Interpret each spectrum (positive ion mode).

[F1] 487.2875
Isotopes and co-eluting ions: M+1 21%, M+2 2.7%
strong (>30%): 86.0968 [C5H12N+] 185.1654 [C10H21N2O+] 487.2892 [C21H39N6O7+ precursor]
medium (5-30%): 72.0810 [C4H10N+] 84.0810 [C5H10N+] 91.9371 101.0712 [C4H9N2O+] 141.0663 [C6H9N2O2+] 161.0924 [C6H13N2O3+] 186.0877 [C7H12N3O3+] 187.1443 [C9H19N2O2+] 213.1600 [C11H21N2O2+] 275.1356 [C10H19N4O5+] 299.1727 [C13H23N4O4+] 327.2043 [C15H27N4O4+] 328.8395 347.6552 370.2452 [C17H32N5O4+] 398.2412 [C18H32N5O5+ (loss of C3H7NO2)] 407.4148
-> Likely formula C21H38N6O7 ([M+H]+, ion C21H39N6O7+). Class: Polypeptides. Retention 318 s. CE 35.

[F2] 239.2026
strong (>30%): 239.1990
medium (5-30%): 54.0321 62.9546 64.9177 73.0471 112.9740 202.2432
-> No annotation. Retention 327 s. CE 35.

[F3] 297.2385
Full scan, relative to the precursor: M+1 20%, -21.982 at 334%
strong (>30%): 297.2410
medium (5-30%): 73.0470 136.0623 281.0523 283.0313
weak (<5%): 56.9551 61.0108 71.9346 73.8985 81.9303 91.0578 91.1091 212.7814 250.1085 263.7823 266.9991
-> Unknown. Retention 328 s. CE 35.

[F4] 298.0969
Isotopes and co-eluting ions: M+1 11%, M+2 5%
strong (>30%): 136.0624 [C5H6N5+ protonated adenine]
weak (<5%): 61.0110 [C2H5S+] 75.0267 [C3H7S+] 97.0289 [C5H5O2+] 145.0324 [C6H9O2S+] 163.0430 [C6H11O3S+ (*C1OC(CSC)C(O)C1O)] 298.0981 [C11H16N5O3S+ precursor]
-> C11H15N5O3S, seen as [M+H]+. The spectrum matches 5'-methylthioadenosine, CSCC1OC(n2cnc3c(N)ncnc32)C(O)C1O (MSI level 2). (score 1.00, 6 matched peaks). Retention 331 s. CE 35.

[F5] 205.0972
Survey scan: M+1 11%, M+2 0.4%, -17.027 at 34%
strong (>30%): 118.0657 [C8H8N+ (*c1c[nH]c2ccccc12)] 146.0606 [C9H8NO+ (loss of C2H5NO)] 188.0713 [C11H10NO2+ (loss of NH3)]
medium (5-30%): 91.0547 [C7H7+] 115.0547 [C9H7+ (loss of C2H6N2O2)] 130.0657 [C9H8N+ indolylmethyl (quinolinium)] 132.0813 [C9H10N+ (*Cc1c[nH]c2ccccc12)] 142.0657 [C10H8N+ (loss of CH5NO2)] 143.0735 [C10H9N+•] 144.0813 [C10H10N+ (loss of CH3NO2)] 159.0923 [C10H11N2+ tryptophan immonium] 170.0607 [C11H8NO+ (loss of H2O + NH3)]
weak (<5%): 74.0240 [C2H4NO2+] 117.0577 117.0704 [C9H9+ (loss of C2H4N2O2)] 144.0450 145.0654 160.0762 [C10H10NO+ (loss of CH3NO)]
-> Putatively Tryptophan (C11H12N2O2, [M+H]+): NC(Cc1c[nH]c2ccccc12)C(=O)O. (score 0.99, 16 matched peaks). Retention 331 s. CE 35.

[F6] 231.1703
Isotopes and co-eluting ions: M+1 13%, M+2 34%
strong (>30%): 72.0812 [C4H10N+] 86.0969 [C5H12N+]
medium (5-30%): 55.0546 [C4H7+] 198.9855
weak (<5%): 54.0632 65.0485 69.0702 74.0491 86.0061 118.0867 128.0170 132.1021 [C6H14NO2+ (loss of C5H9NO)] 167.2105 168.9748 184.9696 185.0380 185.1654 [C10H21N2O+ (loss of CH2O2)] 231.1709 [C11H23N2O3+ precursor]
-> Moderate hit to ValylIsoleucine, CCC(C)C(NC(=O)C(N)C(C)C)C(=O)O; C11H22N2O3 as [M+H]+. The formula is firmer than the structure. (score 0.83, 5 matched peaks). Retention 331 s. CE 35.

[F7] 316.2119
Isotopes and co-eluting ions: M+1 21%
strong (>30%): 102.0918 [C5H12NO+] 316.2129 [C16H30NO5+ precursor]
medium (5-30%): 62.0603 [C2H8NO+] 70.0653 [C4H8N+] 81.0702 [C6H9+] 84.0812 [C5H10N+] 86.0523 123.1171 [C9H15+] 210.8883
-> Ion formula C16H30NO5+; adduct and structure open. Class: Fatty Acyls. Retention 351 s. CE 35.

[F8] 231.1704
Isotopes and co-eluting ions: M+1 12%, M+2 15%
strong (>30%): 72.0812 [C4H10N+]
medium (5-30%): 55.0546 [C4H7+]
weak (<5%): 86.0968 [C5H12N+] 132.1023 198.9855 231.1705 [C11H23N2O3+ precursor]
-> Likely formula C11H22N2O3 ([M+H]+, ion C11H23N2O3+). Class: Carboxylic acids and derivatives. Retention 352 s. CE 35.
Possible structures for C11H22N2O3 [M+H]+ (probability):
- Valylleucine, CC(C)CC(NC(=O)C(N)C(C)C)C(=O)O 0.08
- ValylIsoleucine, CCC(C)C(NC(=O)C(N)C(C)C)C(=O)O 0.05
- something else 0.87

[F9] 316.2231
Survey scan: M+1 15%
strong (>30%): 86.0969 [C5H12N+] 199.1812 [C11H23N2O+]
medium (5-30%): 69.0704 [C5H9+] 203.1395 [C9H19N2O3+] 227.1765 [C12H23N2O2+ (loss of C3H7NO2)]
weak (<5%): 75.1059 79.9710 93.9144 109.0069 256.1075
-> Likely formula C15H29N3O4 ([M+H]+, ion C15H30N3O4+). Class: Polypeptides. Retention 365 s. CE 35.
Possible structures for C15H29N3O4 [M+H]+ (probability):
- Ile-Ile-Ala, CCC(C)C(N)C(=O)NC(C(=O)NC(C)C(=O)O)C(C)CC 0.09
- Leu-Leu-Ala, CC(C)CC(N)C(=O)NC(CC(C)C)C(=O)NC(C)C(=O)O 0.06
- Ile-Leu-Ala, CCC(C)C(N)C(=O)NC(CC(C)C)C(=O)NC(C)C(=O)O 0.06
- Leu-Ile-Ala, CCC(C)C(NC(=O)C(N)CC(C)C)C(=O)NC(C)C(=O)O 0.05
- something else 0.74

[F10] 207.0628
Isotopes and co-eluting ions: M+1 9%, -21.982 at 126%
strong (>30%): 55.0545 [C4H7+] 69.0701 [C5H9+] 73.0650 [C4H9O+] 81.0702 [C6H9+] 189.1641
medium (5-30%): 73.0287 [C3H5O2+] 85.0648 [C5H9O+] 123.0809 [C8H11O+ (loss of CHNaO3)] 137.0964
-> Ion formula C9H12NaO4+; adduct and structure open. This ion alone may not settle the call. Retention 366 s. CE 35.

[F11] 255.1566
strong (>30%): 255.1576 [C12H24NaO4+ precursor]
medium (5-30%): 50.8962 55.0544 [C4H7+] 57.0701 [C4H9+] 69.0701 [C5H9+] 81.0702 [C6H9+] 83.0857 [C6H11+] 95.0859 [C7H11+] 97.0650 [C6H9O+] 97.1015 [C7H13+] 107.0856 [C8H11+] 109.1017 [C8H13+] 149.9670 149.9748 149.9839 150.0019 150.0266
-> Ion formula C12H24NaO4+; adduct and structure open. This ion alone may not settle the call. Retention 366 s. CE 35.

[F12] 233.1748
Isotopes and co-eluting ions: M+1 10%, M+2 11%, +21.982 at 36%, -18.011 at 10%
strong (>30%): 57.0339 [C3H5O+] 59.0495 [C3H7O+]
medium (5-30%): 81.0700 [C6H9+] 115.0757 [C6H11O2+] 141.0665
weak (<5%): 60.0021 79.0048 125.9206 174.0923 176.0747
-> Ion formula C12H25O4+; adduct and structure open. Retention 380 s. CE 35.
Possible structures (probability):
- C=CCOCC(C)OCC(C)OCC(C)O as [M+H]+ 0.05
- Tetrapropylene glycol, CC(O)COC(C)COC(C)COC(C)CO as [M+H-H2O]+ 0.05
- something else 0.90

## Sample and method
Sample origin: Vibrio cholerae
Instrument: Thermo Fusion Orbitrap
Strain: N16961 background
Method: rp pos
Material: bacterial cells
Run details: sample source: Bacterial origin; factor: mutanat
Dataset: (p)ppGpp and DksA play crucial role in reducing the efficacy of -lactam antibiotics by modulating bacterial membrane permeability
